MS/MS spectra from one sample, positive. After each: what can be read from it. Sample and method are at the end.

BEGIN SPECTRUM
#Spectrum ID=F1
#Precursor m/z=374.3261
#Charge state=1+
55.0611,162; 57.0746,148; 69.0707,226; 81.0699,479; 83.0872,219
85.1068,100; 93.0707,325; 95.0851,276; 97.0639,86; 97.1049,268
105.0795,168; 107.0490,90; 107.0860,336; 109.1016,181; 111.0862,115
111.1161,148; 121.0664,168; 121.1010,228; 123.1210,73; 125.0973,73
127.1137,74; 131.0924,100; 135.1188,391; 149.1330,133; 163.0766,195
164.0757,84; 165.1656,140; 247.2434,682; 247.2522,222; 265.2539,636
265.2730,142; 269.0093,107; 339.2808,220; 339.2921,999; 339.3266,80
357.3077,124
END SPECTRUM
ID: The ion is C21H44NO4+. Class: Glycerolipids. Retention time: 9.0 min.
Peaks:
- m/z 69.0707 C5H9+
- m/z 81.0699 C6H9+
- m/z 83.0872 C6H11+
- m/z 93.0707 C7H9+
- m/z 95.0851 C7H11+
- m/z 97.0639 C6H9O+
- m/z 107.0490 C7H7O+
- m/z 107.0860 C8H11+
- m/z 109.1016 C8H13+
- m/z 111.1161 C8H15+
- m/z 121.0664 C8H9O+
- m/z 121.1010 C9H13+
- m/z 125.0973 C8H13O+
- m/z 127.1137 C8H15O+
- m/z 135.1188 C10H15+
- m/z 149.1330 C11H17+
- m/z 165.1656 C12H21+
- m/z 247.2434 C18H31+
- m/z 265.2539 C18H33O+
- m/z 339.2921 C21H39O3+ (H2O + NH3 lost)

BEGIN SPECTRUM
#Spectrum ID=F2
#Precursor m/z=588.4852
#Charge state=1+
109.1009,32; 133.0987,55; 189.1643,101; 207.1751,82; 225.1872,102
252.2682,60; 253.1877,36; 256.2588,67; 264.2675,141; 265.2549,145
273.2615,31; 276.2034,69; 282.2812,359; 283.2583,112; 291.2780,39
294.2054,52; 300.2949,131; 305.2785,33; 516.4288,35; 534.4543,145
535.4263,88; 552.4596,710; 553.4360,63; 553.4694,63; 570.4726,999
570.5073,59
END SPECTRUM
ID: C33H66NO7+; most likely C33H65NO7 as [M+H]+. No structure assigned. Retention time: 9.0 min.
Peaks:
- m/z 189.1643 C14H21+
- m/z 207.1751 C14H23O+
- m/z 225.1872 C14H25O2+
- m/z 252.2682 C17H34N+
- m/z 264.2675 C18H34N+
- m/z 265.2549 C18H33O+
- m/z 282.2812 C18H36NO+
- m/z 294.2054 C17H28NO3+
- m/z 534.4543 C33H60NO4+ (3 H2O lost)
- m/z 552.4596 C33H62NO5+ (2 H2O lost)
- m/z 570.4726 C33H64NO6+ (H2O lost)

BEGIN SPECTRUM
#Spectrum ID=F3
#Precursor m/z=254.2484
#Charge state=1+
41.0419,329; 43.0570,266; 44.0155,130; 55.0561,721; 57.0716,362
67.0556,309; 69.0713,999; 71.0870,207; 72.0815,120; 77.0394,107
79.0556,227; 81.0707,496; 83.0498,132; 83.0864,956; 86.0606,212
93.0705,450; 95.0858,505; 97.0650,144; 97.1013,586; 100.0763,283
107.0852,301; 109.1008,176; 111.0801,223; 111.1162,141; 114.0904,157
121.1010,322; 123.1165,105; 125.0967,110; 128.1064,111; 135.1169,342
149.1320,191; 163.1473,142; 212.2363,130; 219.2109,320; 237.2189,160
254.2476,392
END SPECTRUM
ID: The ion is C16H32NO+. Retention time: 8.3 min.
Peaks:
- m/z 57.0716 C4H9+
- m/z 67.0556 C5H7+
- m/z 69.0713 C5H9+
- m/z 71.0870 C5H11+
- m/z 72.0815 C4H10N+
- m/z 77.0394 C6H5+
- m/z 79.0556 C6H7+
- m/z 81.0707 C6H9+
- m/z 83.0498 C5H7O+
- m/z 83.0864 C6H11+
- m/z 86.0606 C4H8NO+
- m/z 93.0705 C7H9+
- m/z 95.0858 C7H11+
- m/z 97.0650 C6H9O+
- m/z 97.1013 C7H13+
- m/z 100.0763 C5H10NO+
- m/z 107.0852 C8H11+
- m/z 109.1008 C8H13+
- m/z 111.0801 C7H11O+
- m/z 111.1162 C8H15+
- m/z 114.0904 C6H12NO+
- m/z 121.1010 C9H13+
- m/z 123.1165 C9H15+
- m/z 125.0967 C8H13O+
- m/z 128.1064 C7H14NO+
- m/z 135.1169 C10H15+
- m/z 212.2363 C14H30N+ (C2H2O lost)
- m/z 219.2109 C16H27+ (H2O + NH3 lost)
- m/z 254.2476 precursor

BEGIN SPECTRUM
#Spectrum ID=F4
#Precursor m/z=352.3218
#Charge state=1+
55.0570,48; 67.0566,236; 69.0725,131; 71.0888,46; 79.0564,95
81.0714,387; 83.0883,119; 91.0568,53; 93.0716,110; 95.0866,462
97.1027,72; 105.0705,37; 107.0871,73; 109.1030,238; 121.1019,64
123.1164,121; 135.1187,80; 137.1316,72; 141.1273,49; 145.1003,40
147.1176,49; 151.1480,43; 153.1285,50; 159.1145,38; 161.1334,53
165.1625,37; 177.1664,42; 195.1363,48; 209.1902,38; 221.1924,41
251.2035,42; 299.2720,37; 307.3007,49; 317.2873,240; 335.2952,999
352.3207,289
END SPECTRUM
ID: C22H42NO2+; most likely C22H38O2 as [M+NH4]+. No structure assigned. Retention time: 8.2 min.
Peaks:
- m/z 81.0714 C6H9+
- m/z 93.0716 C7H9+
- m/z 95.0866 C7H11+
- m/z 97.1027 C7H13+
- m/z 107.0871 C8H11+
- m/z 109.1030 C8H13+
- m/z 121.1019 C9H13+
- m/z 123.1164 C9H15+
- m/z 135.1187 C10H15+
- m/z 137.1316 C10H17+
- m/z 141.1273 C9H17O+
- m/z 147.1176 C11H15+
- m/z 151.1480 C11H19+
- m/z 153.1285 C10H17O+
- m/z 161.1334 C12H17+
- m/z 221.1924 C15H25O+
- m/z 251.2035 C16H27O2+
- m/z 307.3007 C21H39O+ (CH3NO lost)
- m/z 317.2873 C22H37O+ (H2O + NH3 lost)
- m/z 335.2952 C22H39O2+ (NH3 lost)
- m/z 352.3207 precursor

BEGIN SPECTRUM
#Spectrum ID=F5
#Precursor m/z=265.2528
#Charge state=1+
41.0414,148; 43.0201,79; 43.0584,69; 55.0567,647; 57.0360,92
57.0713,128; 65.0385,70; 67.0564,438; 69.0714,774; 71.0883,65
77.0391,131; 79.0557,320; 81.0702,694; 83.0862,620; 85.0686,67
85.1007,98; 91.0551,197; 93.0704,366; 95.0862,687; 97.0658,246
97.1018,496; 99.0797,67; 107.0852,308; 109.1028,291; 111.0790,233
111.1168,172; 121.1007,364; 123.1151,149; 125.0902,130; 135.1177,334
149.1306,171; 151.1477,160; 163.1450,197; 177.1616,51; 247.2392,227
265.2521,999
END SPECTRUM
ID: C18H33O+; most likely C18H34O2 as [M+H-H2O]+. No structure assigned. Retention time: 8.9 min.
Peaks:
- m/z 57.0713 C4H9+
- m/z 65.0385 C5H5+
- m/z 69.0714 C5H9+
- m/z 77.0391 C6H5+
- m/z 79.0557 C6H7+
- m/z 81.0702 C6H9+
- m/z 83.0862 C6H11+
- m/z 85.1007 C6H13+
- m/z 91.0551 C7H7+
- m/z 93.0704 C7H9+
- m/z 95.0862 C7H11+
- m/z 97.0658 C6H9O+
- m/z 97.1018 C7H13+
- m/z 99.0797 C6H11O+
- m/z 107.0852 C8H11+
- m/z 109.1028 C8H13+
- m/z 111.1168 C8H15+
- m/z 121.1007 C9H13+
- m/z 135.1177 C10H15+
- m/z 151.1477 C11H19+
- m/z 265.2521 precursor

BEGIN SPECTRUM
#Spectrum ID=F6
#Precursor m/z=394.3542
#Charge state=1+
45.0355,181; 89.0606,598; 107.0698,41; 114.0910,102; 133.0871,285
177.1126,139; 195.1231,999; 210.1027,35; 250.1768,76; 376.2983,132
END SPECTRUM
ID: C21H48NO5+; most likely C21H44O5 as [M+NH4]+. No structure assigned. Class: Organooxygen compounds. Retention time: 8.3 min.
Ranked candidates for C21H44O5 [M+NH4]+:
- 2-[2-[2-(2-tridecoxyethoxy)ethoxy]ethoxy]ethanol, CCCCCCCCCCCCCOCCOCCOCCOCCO, p=0.13
- 2-[2-[2-(2-tridecan-7-yloxyethoxy)ethoxy]ethoxy]ethanol, CCCCCCC(CCCCCC)OCCOCCOCCOCCO, p=0.06
- CCCCCCCCCCCC(C)OCCOCCOCCOCCO (in silico), p=0.04
- other, p=0.77
Peaks:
- m/z 107.0698 C4H11O3+
- m/z 195.1231 C8H19O5+

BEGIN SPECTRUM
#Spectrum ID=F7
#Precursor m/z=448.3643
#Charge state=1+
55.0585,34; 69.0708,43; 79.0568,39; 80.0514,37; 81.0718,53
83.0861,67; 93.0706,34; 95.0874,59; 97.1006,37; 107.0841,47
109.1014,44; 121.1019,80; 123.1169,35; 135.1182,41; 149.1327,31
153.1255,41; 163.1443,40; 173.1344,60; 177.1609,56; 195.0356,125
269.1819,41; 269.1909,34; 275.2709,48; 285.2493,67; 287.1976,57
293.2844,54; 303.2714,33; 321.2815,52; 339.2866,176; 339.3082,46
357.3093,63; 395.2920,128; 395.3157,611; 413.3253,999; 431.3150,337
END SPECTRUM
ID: C24H50NO6+; most likely C24H46O6 as [M+NH4]+. No structure assigned. Retention time: 8.2 min.
Peaks:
- m/z 69.0708 C5H9+
- m/z 83.0861 C6H11+
- m/z 95.0874 C7H11+
- m/z 109.1014 C8H13+
- m/z 121.1019 C9H13+
- m/z 135.1182 C10H15+
- m/z 173.1344 C13H17+
- m/z 321.2815 C21H37O2+
- m/z 395.3157 C24H43O4+ (2 H2O + NH3 lost)
- m/z 413.3253 C24H45O5+ (H2O + NH3 lost)

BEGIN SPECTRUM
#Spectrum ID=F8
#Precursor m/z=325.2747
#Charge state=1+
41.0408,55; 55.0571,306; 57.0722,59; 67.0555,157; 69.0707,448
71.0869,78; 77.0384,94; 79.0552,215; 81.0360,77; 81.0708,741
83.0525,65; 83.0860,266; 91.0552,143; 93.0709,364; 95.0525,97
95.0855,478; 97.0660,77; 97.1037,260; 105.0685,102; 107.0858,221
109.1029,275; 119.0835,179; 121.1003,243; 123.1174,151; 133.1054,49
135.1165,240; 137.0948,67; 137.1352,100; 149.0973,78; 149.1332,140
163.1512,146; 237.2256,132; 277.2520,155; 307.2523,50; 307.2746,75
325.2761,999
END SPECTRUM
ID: The ion is C20H37O3+. Retention time: 8.1 min.
Peaks:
- m/z 67.0555 C5H7+
- m/z 69.0707 C5H9+
- m/z 71.0869 C5H11+
- m/z 77.0384 C6H5+
- m/z 79.0552 C6H7+
- m/z 81.0708 C6H9+
- m/z 83.0860 C6H11+
- m/z 91.0552 C7H7+
- m/z 93.0709 C7H9+
- m/z 95.0855 C7H11+
- m/z 97.0660 C6H9O+
- m/z 107.0858 C8H11+
- m/z 109.1029 C8H13+
- m/z 121.1003 C9H13+
- m/z 123.1174 C9H15+
- m/z 135.1165 C10H15+
- m/z 149.0973 C10H13O+
- m/z 149.1332 C11H17+
- m/z 277.2520 C19H33O+ (CH4O2 lost)
- m/z 325.2761 precursor

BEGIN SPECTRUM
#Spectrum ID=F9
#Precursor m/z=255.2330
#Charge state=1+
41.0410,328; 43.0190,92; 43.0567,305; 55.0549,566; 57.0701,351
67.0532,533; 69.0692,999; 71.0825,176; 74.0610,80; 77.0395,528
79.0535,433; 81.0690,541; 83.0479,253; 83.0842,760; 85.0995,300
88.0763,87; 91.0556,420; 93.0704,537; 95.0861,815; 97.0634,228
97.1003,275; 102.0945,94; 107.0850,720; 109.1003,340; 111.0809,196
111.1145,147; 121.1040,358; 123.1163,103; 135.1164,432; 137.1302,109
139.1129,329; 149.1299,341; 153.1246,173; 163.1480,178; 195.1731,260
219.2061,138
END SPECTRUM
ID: The ion is C16H31O2+. May be an in-source fragment. Retention time: 8.8 min.
Peaks:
- m/z 43.0190 C2H3O+
- m/z 55.0549 C4H7+
- m/z 57.0701 C4H9+
- m/z 67.0532 C5H7+
- m/z 69.0692 C5H9+
- m/z 77.0395 C6H5+
- m/z 79.0535 C6H7+
- m/z 81.0690 C6H9+
- m/z 83.0479 C5H7O+
- m/z 83.0842 C6H11+
- m/z 91.0556 C7H7+
- m/z 93.0704 C7H9+
- m/z 95.0861 C7H11+
- m/z 97.1003 C7H13+
- m/z 107.0850 C8H11+
- m/z 109.1003 C8H13+
- m/z 111.0809 C7H11O+
- m/z 123.1163 C9H15+
- m/z 135.1164 C10H15+
- m/z 139.1129 C9H15O+
- m/z 195.1731 C13H23O+ (C3H8O lost)

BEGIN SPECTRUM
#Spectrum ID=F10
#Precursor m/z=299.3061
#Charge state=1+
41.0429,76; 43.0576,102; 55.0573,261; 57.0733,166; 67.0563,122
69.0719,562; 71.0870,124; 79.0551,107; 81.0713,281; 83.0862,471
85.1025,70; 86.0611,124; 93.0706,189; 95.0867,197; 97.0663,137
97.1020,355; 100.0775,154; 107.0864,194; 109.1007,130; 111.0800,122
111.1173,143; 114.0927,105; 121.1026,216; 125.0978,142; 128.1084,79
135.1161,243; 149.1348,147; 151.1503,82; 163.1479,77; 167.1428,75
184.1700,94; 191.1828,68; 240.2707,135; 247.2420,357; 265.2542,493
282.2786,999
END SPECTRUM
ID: C18H39N2O+; most likely C18H38N2O as [M+H]+. No structure assigned. Retention time: 8.8 min.
Peaks:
- m/z 71.0870 C5H11+
- m/z 79.0551 C6H7+
- m/z 81.0713 C6H9+
- m/z 83.0862 C6H11+
- m/z 85.1025 C6H13+
- m/z 86.0611 C4H8NO+
- m/z 93.0706 C7H9+
- m/z 95.0867 C7H11+
- m/z 97.0663 C6H9O+
- m/z 97.1020 C7H13+
- m/z 100.0775 C5H10NO+
- m/z 107.0864 C8H11+
- m/z 109.1007 C8H13+
- m/z 111.0800 C7H11O+
- m/z 111.1173 C8H15+
- m/z 114.0927 C6H12NO+
- m/z 121.1026 C9H13+
- m/z 125.0978 C8H13O+
- m/z 128.1084 C7H14NO+
- m/z 135.1161 C10H15+
- m/z 163.1479 C12H19+
- m/z 184.1700 C11H22NO+
- m/z 240.2707 C16H34N+ (C2H5NO lost)
- m/z 282.2786 C18H36NO+ (NH3 lost)

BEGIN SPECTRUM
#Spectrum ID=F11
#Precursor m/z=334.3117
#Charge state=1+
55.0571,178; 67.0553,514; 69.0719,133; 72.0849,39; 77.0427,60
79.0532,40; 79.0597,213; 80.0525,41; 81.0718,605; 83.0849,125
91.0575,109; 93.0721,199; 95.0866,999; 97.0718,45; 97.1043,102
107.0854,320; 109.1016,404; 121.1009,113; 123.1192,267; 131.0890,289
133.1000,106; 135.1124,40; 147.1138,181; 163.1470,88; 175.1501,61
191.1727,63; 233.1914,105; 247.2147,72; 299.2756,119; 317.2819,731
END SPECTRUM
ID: The ion is C22H40NO+. Retention time: 9.0 min.
Peaks:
- m/z 67.0553 C5H7+
- m/z 79.0532 C6H7+
- m/z 83.0849 C6H11+
- m/z 95.0866 C7H11+
- m/z 107.0854 C8H11+
- m/z 109.1016 C8H13+
- m/z 121.1009 C9H13+
- m/z 175.1501 C13H19+
- m/z 233.1914 C16H25O+
- m/z 299.2756 C22H35+ (H2O + NH3 lost)
- m/z 317.2819 C22H37O+ (NH3 lost)

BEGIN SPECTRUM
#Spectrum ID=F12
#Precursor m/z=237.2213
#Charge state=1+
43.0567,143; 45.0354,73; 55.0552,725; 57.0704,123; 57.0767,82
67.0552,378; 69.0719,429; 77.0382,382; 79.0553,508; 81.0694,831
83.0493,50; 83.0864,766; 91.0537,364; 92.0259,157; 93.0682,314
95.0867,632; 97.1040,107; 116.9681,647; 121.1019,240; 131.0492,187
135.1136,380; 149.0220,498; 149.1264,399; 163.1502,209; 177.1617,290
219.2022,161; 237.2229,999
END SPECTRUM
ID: The ion is C16H29O+. Retention time: 8.1 min.
Peaks:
- m/z 55.0552 C4H7+
- m/z 57.0704 C4H9+
- m/z 67.0552 C5H7+
- m/z 77.0382 C6H5+
- m/z 79.0553 C6H7+
- m/z 81.0694 C6H9+
- m/z 83.0493 C5H7O+
- m/z 83.0864 C6H11+
- m/z 91.0537 C7H7+
- m/z 95.0867 C7H11+
- m/z 121.1019 C9H13+
- m/z 163.1502 C12H19+ (C4H10O lost)
- m/z 237.2229 precursor

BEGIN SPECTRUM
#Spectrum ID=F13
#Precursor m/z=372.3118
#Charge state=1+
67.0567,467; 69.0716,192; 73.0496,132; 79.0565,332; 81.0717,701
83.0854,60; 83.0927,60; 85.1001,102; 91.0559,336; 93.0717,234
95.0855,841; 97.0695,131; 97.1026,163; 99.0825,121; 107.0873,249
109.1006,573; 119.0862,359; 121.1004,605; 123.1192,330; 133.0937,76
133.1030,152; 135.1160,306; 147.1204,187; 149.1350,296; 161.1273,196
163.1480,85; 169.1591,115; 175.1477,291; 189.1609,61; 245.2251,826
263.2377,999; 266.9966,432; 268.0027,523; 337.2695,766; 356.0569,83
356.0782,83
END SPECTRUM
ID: C21H38O4, [M+NH4]+: MG 18:2 or an isomer (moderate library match). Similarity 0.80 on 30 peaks. Retention time: 8.5 min.
Peaks:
- m/z 81.0717 C6H9+
- m/z 83.0854 C6H11+
- m/z 85.1001 C6H13+
- m/z 91.0559 C7H7+
- m/z 93.0717 C7H9+
- m/z 95.0855 C7H11+
- m/z 97.1026 C7H13+
- m/z 107.0873 C8H11+
- m/z 109.1006 C8H13+
- m/z 119.0862 C9H11+
- m/z 121.1004 C9H13+
- m/z 133.1030 C10H13+
- m/z 135.1160 C10H15+
- m/z 163.1480 C12H19+
- m/z 175.1477 C13H19+
- m/z 245.2251 C18H29+
- m/z 263.2377 C18H31O+

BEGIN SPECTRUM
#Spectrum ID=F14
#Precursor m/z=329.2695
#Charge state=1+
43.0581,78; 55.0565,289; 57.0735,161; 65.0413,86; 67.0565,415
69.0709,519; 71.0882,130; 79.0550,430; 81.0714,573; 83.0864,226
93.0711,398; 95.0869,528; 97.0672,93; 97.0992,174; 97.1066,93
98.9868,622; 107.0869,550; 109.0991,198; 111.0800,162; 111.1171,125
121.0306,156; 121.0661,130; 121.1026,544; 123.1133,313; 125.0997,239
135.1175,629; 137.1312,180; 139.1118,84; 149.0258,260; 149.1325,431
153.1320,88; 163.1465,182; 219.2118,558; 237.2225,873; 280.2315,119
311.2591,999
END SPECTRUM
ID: C19H37O4+; most likely C19H36O4 as [M+H]+. No structure assigned. Retention time: 8.3 min.
Peaks:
- m/z 69.0709 C5H9+
- m/z 79.0550 C6H7+
- m/z 81.0714 C6H9+
- m/z 83.0864 C6H11+
- m/z 93.0711 C7H9+
- m/z 95.0869 C7H11+
- m/z 107.0869 C8H11+
- m/z 111.0800 C7H11O+
- m/z 111.1171 C8H15+
- m/z 121.0661 C8H9O+
- m/z 121.1026 C9H13+
- m/z 135.1175 C10H15+
- m/z 139.1118 C9H15O+
- m/z 149.1325 C11H17+
- m/z 219.2118 C16H27+
- m/z 237.2225 C16H29O+ (C3H8O3 lost)
- m/z 311.2591 C19H35O3+ (H2O lost)

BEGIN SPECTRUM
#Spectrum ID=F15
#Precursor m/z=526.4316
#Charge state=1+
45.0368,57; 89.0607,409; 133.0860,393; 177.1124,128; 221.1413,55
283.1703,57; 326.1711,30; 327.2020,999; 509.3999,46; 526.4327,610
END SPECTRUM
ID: C27H60NO8+; most likely C27H56O8 as [M+NH4]+. No structure assigned. Retention time: 8.3 min.
Peaks:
- m/z 327.2020 C14H31O8+
- m/z 526.4327 precursor

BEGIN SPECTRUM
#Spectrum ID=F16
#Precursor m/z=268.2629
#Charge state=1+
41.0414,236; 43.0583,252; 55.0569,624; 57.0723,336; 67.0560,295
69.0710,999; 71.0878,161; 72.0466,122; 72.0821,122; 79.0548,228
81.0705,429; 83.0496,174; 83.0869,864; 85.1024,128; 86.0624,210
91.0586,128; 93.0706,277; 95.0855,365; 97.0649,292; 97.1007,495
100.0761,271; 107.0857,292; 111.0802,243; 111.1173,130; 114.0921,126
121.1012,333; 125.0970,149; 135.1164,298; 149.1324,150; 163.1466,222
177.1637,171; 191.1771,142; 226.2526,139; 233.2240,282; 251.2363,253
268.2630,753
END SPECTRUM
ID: The ion is C17H34NO+. Retention time: 8.6 min.
Peaks:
- m/z 67.0560 C5H7+
- m/z 69.0710 C5H9+
- m/z 72.0821 C4H10N+
- m/z 79.0548 C6H7+
- m/z 81.0705 C6H9+
- m/z 83.0496 C5H7O+
- m/z 83.0869 C6H11+
- m/z 85.1024 C6H13+
- m/z 93.0706 C7H9+
- m/z 95.0855 C7H11+
- m/z 97.0649 C6H9O+
- m/z 97.1007 C7H13+
- m/z 100.0761 C5H10NO+
- m/z 107.0857 C8H11+
- m/z 111.0802 C7H11O+
- m/z 111.1173 C8H15+
- m/z 114.0921 C6H12NO+
- m/z 121.1012 C9H13+
- m/z 125.0970 C8H13O+
- m/z 135.1164 C10H15+
- m/z 226.2526 C15H32N+ (C2H2O lost)
- m/z 251.2363 C17H31O+ (NH3 lost)
- m/z 268.2630 precursor

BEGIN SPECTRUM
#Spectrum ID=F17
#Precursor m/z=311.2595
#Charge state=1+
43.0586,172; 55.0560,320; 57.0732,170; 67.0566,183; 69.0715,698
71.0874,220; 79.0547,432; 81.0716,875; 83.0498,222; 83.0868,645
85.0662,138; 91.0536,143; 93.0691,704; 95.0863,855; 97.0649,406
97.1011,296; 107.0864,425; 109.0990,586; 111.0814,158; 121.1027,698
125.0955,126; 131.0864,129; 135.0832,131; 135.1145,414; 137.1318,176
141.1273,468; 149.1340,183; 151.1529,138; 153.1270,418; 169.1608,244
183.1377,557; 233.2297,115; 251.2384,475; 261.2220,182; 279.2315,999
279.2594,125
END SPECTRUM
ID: The ion is C19H35O3+. Retention time: 8.2 min.
Peaks:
- m/z 69.0715 C5H9+
- m/z 79.0547 C6H7+
- m/z 81.0716 C6H9+
- m/z 83.0498 C5H7O+
- m/z 83.0868 C6H11+
- m/z 85.0662 C5H9O+
- m/z 91.0536 C7H7+
- m/z 93.0691 C7H9+
- m/z 95.0863 C7H11+
- m/z 97.0649 C6H9O+
- m/z 97.1011 C7H13+
- m/z 107.0864 C8H11+
- m/z 111.0814 C7H11O+
- m/z 121.1027 C9H13+
- m/z 125.0955 C8H13O+
- m/z 131.0864 C10H11+
- m/z 137.1318 C10H17+
- m/z 141.1273 C9H17O+
- m/z 149.1340 C11H17+
- m/z 153.1270 C10H17O+
- m/z 169.1608 C11H21O+
- m/z 183.1377 C11H19O2+
- m/z 251.2384 C17H31O+ (C2H4O2 lost)
- m/z 261.2220 C18H29O+ (CH6O2 lost)
- m/z 279.2315 C18H31O2+ (CH4O lost)

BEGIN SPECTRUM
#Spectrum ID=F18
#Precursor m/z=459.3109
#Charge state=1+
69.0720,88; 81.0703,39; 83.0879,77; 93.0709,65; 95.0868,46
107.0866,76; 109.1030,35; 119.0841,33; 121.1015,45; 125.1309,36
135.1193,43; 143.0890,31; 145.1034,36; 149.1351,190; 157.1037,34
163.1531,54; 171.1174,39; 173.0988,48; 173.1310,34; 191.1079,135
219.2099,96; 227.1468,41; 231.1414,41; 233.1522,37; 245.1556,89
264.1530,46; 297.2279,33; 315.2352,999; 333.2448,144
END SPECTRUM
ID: C28H43O5+; most likely C28H42O5 as [M+H]+. No structure assigned. Retention time: 8.3 min.
Ranked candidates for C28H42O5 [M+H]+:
- Chaxine B, CC(C)C(C)C=CC(C)C1CCC2C(=CC(=O)OC3(C)CCC(O)CC3=O)C(=O)CCC21C, p=0.41
- CC(C)C(C)C=CC(C)C1CCC2C(=CC(=O)OC3CCC(C)(O)C(=O)C3)C(=O)CCC21C, p=0.16
- other, p=0.43
Peaks:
- m/z 93.0709 C7H9+
- m/z 95.0868 C7H11+
- m/z 107.0866 C8H11+
- m/z 121.1015 C9H13+
- m/z 191.1079 C12H15O2+
- m/z 219.2099 C16H27+
- m/z 245.1556 C16H21O2+
- m/z 315.2352 C21H31O2+
- m/z 333.2448 C21H33O3+

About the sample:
Source given for the study: unidentified soil organisms
Instrument: TripleTOF 5600
Sample: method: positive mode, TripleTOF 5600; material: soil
Study: Nitrogen deposition soil samples
